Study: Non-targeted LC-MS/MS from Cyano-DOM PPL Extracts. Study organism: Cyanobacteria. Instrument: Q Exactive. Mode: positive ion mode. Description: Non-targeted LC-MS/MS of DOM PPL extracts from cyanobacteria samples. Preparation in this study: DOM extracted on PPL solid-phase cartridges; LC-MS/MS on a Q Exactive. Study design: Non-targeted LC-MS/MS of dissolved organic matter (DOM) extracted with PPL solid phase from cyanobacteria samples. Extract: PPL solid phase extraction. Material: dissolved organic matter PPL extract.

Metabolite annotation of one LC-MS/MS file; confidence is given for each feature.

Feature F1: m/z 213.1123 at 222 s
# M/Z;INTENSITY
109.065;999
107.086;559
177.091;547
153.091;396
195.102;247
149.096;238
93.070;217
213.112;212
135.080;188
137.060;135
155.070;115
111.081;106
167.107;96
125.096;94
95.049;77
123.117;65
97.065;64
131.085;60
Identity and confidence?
Peaks explained: 109.065 C7H9O+, 107.086 C8H11+. Composition C11H17O4+; not identified further.

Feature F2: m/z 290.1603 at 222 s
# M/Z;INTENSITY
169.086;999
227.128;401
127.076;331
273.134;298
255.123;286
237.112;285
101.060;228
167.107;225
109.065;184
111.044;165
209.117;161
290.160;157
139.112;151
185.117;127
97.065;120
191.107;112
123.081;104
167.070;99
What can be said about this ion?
Composition C13H24NO6+; not identified further.

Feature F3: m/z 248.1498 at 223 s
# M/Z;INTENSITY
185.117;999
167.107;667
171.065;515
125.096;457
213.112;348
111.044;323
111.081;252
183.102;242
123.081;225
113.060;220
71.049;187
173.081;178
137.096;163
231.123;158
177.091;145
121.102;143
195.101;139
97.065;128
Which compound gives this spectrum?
Assigned ions: 185.117 C10H17O3+, 171.065 C8H11O4+, 167.107 C10H15O2+, 125.096 C8H13O+. Ion C11H22NO5+, likely [M+NH4]+ of C11H18O5; structure open.

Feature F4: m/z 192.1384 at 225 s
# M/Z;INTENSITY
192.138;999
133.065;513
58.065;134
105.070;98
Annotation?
Composition C12H18NO+; not identified further.
Ranked candidates for C12H18NO [M]+: 30% (4-acetylphenyl)methyl-trimethylazanium, CC(=O)c1ccc(C[N+](C)(C)C)cc1 | 70% not listed

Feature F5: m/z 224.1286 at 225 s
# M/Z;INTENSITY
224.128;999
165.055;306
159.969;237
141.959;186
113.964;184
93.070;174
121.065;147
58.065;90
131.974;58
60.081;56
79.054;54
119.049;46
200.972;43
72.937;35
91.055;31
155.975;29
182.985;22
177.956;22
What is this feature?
Peaks explained: 165.055 C9H9O3+, 93.070 C7H9+. Composition C12H18NO3+; not identified further.

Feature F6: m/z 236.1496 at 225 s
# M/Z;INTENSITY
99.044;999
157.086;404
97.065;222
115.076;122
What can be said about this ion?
Fragments: 157.086 C8H13O3+, 99.044 C5H7O2+. Ion C10H22NO5+, likely [M+NH4]+ of C10H18O5; structure open.

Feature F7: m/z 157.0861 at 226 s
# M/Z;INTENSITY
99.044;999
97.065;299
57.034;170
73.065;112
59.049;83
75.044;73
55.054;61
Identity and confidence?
Composition C8H13O3+; not identified further.
Ranked candidates for C8H12O3 [M+H]+: 11% 4-hydroxy-6-methoxyhepta-3,5-dien-2-one, COC(C)=CC(O)=CC(C)=O | 4% octane-2,4,6-trione, CCC(=O)CC(=O)CC(C)=O | 85% not listed

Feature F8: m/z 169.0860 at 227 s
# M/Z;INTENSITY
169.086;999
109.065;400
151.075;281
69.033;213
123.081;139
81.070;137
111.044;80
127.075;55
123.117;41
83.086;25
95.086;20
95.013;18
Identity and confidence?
Composition C9H13O3+; not identified further.

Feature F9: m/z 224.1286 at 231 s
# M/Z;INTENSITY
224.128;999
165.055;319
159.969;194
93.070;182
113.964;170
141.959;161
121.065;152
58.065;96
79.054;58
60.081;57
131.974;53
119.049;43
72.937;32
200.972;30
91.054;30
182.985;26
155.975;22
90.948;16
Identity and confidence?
Composition C12H18NO3+; not identified further.

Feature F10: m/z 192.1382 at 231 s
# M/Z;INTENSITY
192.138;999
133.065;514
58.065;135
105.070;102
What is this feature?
Composition C12H18NO+; not identified further.
Ranked candidates for C12H18NO [M]+: 30% (4-acetylphenyl)methyl-trimethylazanium, CC(=O)c1ccc(C[N+](C)(C)C)cc1 | 70% not listed

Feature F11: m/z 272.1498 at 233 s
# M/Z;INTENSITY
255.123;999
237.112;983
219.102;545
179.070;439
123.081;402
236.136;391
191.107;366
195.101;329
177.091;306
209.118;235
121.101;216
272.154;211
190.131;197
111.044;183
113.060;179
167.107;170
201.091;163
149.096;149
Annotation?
Main product ions: 255.123 C13H19O5+, 237.112 C13H17O4+, 219.102 C13H15O3+, 191.107 C12H15O2+, 179.070 C10H11O3+, 123.081 C8H11O+. Ion C13H22NO5+, likely [M+NH4]+ of C13H18O5; structure open.

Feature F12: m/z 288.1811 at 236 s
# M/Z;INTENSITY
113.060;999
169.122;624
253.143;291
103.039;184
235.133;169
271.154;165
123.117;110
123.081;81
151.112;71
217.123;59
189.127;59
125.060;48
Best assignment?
Composition C14H26NO5+; not identified further.
